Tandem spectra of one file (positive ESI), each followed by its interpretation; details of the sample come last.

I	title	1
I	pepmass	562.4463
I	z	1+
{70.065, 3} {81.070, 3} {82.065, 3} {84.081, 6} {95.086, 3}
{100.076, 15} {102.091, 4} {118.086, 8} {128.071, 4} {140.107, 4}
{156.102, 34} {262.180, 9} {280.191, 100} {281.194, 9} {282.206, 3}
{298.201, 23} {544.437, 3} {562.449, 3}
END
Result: Ion formula C34H60NO5+; adduct and structure open. Estimated probability 0.95. Eluted at 9.4 min.
Peak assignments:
84.081 C5H10N+
100.076 C5H10NO+
118.086 C5H12NO2+
128.071 C6H10NO2+
140.107 C8H14NO+
156.102 C8H14NO2+
262.180 C16H24NO2+
280.191 C16H26NO3+
298.201 C16H28NO4+
562.449 precursor

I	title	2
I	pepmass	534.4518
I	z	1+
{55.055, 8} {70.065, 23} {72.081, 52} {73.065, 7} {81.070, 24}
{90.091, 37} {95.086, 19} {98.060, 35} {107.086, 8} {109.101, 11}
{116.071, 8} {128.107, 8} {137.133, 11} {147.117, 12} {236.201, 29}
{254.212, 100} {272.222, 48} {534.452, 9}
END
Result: Tentative composition C33H60NO4+. Estimated probability 0.84. Eluted at 9.3 min.
Peak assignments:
55.055 C4H7+
70.065 C4H8N+
72.081 C4H10N+
73.065 C4H9O+
81.070 C6H9+
90.091 C4H12NO+
95.086 C7H11+
98.060 C5H8NO+
107.086 C8H11+
109.101 C8H13+
116.071 C5H10NO2+
128.107 C7H14NO+
137.133 C10H17+
147.117 C11H15+
236.201 C15H26NO+
254.212 C15H28NO2+
272.222 C15H30NO3+
534.452 precursor

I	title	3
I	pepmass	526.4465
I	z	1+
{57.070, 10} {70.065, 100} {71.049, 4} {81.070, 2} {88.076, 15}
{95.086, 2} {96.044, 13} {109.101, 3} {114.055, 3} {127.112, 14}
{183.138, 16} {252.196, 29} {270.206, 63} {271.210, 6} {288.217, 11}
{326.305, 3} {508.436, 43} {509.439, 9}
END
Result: C31H60NO5+; most likely C31H59NO5 as [M+H]+. No structure assigned. Likely class: Fatty Acyls. Estimated probability 0.99. Eluted at 9.4 min.
Peak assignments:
57.070 C4H9+
70.065 C4H8N+
71.049 C4H7O+
88.076 C4H10NO+
96.044 C5H6NO+
127.112 C8H15O+
183.138 C11H19O2+
252.196 C15H26NO2+
270.206 C15H28NO3+
288.217 C15H30NO4+
508.436 C31H58NO4+ (H2O lost)

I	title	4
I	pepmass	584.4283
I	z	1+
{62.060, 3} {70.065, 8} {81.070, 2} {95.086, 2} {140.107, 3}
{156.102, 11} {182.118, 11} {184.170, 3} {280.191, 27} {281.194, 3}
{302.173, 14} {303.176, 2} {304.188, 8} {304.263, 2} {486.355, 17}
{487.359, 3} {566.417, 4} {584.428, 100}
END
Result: Ion formula C34H59NNaO5+; adduct and structure open. Another ion of the same compound would help confirm this. Estimated probability 0.93. Eluted at 9.4 min.
Peak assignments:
62.060 C2H8NO+
70.065 C4H8N+
81.070 C6H9+
95.086 C7H11+
140.107 C8H14NO+
156.102 C8H14NO2+
182.118 C10H16NO2+
184.170 C11H22NO+
280.191 C16H26NO3+
302.173 C16H25NNaO3+
304.188 C16H27NNaO3+
304.263 C20H34NO+
486.355 C28H49NNaO4+ (C6H10O lost)
566.417 C34H57NNaO4+ (H2O lost)
584.428 precursor

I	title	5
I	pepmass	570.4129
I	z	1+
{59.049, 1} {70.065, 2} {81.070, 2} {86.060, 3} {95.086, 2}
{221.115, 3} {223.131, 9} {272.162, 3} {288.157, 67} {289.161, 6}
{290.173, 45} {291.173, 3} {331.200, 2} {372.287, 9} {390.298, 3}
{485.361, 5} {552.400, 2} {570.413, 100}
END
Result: Ion formula C33H57NNaO5+; adduct and structure open. Another ion of the same compound would help confirm this. Estimated probability 0.95. Eluted at 9.4 min.
Peak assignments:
221.115 C11H18NaO3+
223.131 C11H20NaO3+
272.162 C15H23NNaO2+
288.157 C15H23NNaO3+
290.173 C15H25NNaO3+
372.287 C22H39NNaO2+ (C11H18O3 lost)
390.298 C22H41NNaO3+ (C11H16O2 lost)
485.361 C29H50NaO4+ (C4H7NO lost)
570.413 precursor

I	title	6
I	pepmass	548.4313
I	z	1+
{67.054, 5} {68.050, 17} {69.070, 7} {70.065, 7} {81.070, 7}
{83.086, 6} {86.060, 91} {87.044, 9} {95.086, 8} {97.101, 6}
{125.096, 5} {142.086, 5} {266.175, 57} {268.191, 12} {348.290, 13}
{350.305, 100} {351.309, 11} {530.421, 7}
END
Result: Ion formula C33H58NO5+; adduct and structure open. Estimated probability 0.97. Eluted at 9.4 min.
Peak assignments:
67.054 C5H7+
68.050 C4H6N+
69.070 C5H9+
70.065 C4H8N+
81.070 C6H9+
83.086 C6H11+
86.060 C4H8NO+
87.044 C4H7O2+
95.086 C7H11+
97.101 C7H13+
125.096 C8H13O+
142.086 C7H12NO2+
266.175 C15H24NO3+
268.191 C15H26NO3+
348.290 C22H38NO2+
350.305 C22H40NO2+ (C11H18O3 lost)
530.421 C33H56NO4+ (H2O lost)

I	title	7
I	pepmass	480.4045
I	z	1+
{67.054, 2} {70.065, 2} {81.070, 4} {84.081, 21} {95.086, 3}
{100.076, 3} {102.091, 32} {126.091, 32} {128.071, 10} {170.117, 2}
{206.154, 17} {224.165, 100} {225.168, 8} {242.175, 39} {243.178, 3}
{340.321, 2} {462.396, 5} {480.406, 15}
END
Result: Ion formula C29H54NO4+; adduct and structure open. Estimated probability 0.94. Eluted at 9.5 min.
Peak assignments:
84.081 C5H10N+
102.091 C5H12NO+
126.091 C7H12NO+
128.071 C6H10NO2+
206.154 C13H20NO+
224.165 C13H22NO2+
242.175 C13H24NO3+
462.396 C29H52NO3+ (H2O lost)
480.406 precursor

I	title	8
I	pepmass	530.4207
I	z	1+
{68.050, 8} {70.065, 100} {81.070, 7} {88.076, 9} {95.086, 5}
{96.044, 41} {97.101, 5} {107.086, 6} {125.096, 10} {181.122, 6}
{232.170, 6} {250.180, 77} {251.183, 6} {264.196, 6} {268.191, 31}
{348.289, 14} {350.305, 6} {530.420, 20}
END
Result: Ion formula C33H56NO4+; adduct and structure open. Likely class: Fatty Acyls. Estimated probability 0.96. Eluted at 9.4 min.
Peak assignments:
68.050 C4H6N+
70.065 C4H8N+
81.070 C6H9+
88.076 C4H10NO+
95.086 C7H11+
96.044 C5H6NO+
97.101 C7H13+
107.086 C8H11+
125.096 C8H13O+
181.122 C11H17O2+
232.170 C15H22NO+
250.180 C15H24NO2+
264.196 C16H26NO2+
268.191 C15H26NO3+
348.289 C22H38NO2+ (C11H18O2 lost)
350.305 C22H40NO2+ (C11H16O2 lost)
530.420 precursor

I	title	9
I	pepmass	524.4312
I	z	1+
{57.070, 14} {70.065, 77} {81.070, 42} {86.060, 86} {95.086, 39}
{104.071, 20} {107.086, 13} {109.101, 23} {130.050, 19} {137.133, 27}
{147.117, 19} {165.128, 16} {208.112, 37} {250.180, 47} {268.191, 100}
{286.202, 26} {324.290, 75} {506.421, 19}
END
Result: Ion formula C31H58NO5+; adduct and structure open. Estimated probability 0.98. Eluted at 9.3 min.
Peak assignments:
57.070 C4H9+
70.065 C4H8N+
81.070 C6H9+
86.060 C4H8NO+
95.086 C7H11+
104.071 C4H10NO2+
107.086 C8H11+
109.101 C8H13+
130.050 C5H8NO3+
137.133 C10H17+
147.117 C11H15+
165.128 C11H17O+
208.112 C15H14N+
250.180 C15H24NO2+
268.191 C15H26NO3+
286.202 C15H28NO4+
324.290 C20H38NO2+
506.421 C31H56NO4+ (H2O lost)

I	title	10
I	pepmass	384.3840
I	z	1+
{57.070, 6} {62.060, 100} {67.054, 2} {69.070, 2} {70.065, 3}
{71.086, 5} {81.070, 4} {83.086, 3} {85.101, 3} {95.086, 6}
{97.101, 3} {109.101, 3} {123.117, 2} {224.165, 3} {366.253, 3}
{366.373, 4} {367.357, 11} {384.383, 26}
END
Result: Level 3: NAE 22:0 | C24H49NO2 | [M+H]+. Eluted at 9.5 min.
Peak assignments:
57.070 C4H9+
62.060 C2H8NO+
71.086 C5H11+
81.070 C6H9+
95.086 C7H11+
366.373 C24H48NO+ (H2O lost)
367.357 C24H47O2+ (NH3 lost)
384.383 precursor

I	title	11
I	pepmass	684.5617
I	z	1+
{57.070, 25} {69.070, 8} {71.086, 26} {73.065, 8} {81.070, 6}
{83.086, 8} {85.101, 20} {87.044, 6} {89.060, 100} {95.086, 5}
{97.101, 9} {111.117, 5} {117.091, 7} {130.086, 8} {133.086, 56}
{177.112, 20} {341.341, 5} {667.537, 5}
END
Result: Ion formula C36H78NO10+; adduct and structure open. Likely class: Organooxygen compounds. Estimated probability 0.99. Eluted at 9.3 min.
Peak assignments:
57.070 C4H9+
69.070 C5H9+
71.086 C5H11+
73.065 C4H9O+
81.070 C6H9+
83.086 C6H11+
85.101 C6H13+
87.044 C4H7O2+
95.086 C7H11+
97.101 C7H13+
111.117 C8H15+
117.091 C6H13O2+
341.341 C22H45O2+
667.537 C36H75O10+ (NH3 lost)

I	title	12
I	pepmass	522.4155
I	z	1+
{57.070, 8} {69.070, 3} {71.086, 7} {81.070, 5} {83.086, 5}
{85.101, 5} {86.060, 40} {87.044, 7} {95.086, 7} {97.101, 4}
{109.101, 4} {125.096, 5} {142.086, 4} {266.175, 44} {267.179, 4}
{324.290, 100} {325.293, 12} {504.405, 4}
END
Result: Ion formula C31H56NO5+; adduct and structure open. Estimated probability 0.98. Eluted at 9.4 min.
Peak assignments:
57.070 C4H9+
71.086 C5H11+
81.070 C6H9+
83.086 C6H11+
85.101 C6H13+
86.060 C4H8NO+
87.044 C4H7O2+
95.086 C7H11+
97.101 C7H13+
109.101 C8H13+
125.096 C8H13O+
266.175 C15H24NO3+
324.290 C20H38NO2+ (C11H18O3 lost)
504.405 C31H54NO4+ (H2O lost)

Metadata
Organism listed for the study: Alternaria
Acquired on: Q Exactive
Study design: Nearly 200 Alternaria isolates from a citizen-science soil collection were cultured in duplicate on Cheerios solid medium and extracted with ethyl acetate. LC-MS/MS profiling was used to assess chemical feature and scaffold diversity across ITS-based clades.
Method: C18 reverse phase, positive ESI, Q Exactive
Material: fungal culture extract
Extract: ethyl acetate
Time: 3 weeks
Dataset: Chemical and Genetic Fungal Diversity
Keywords: LCMS, ALTERNARIA
Repository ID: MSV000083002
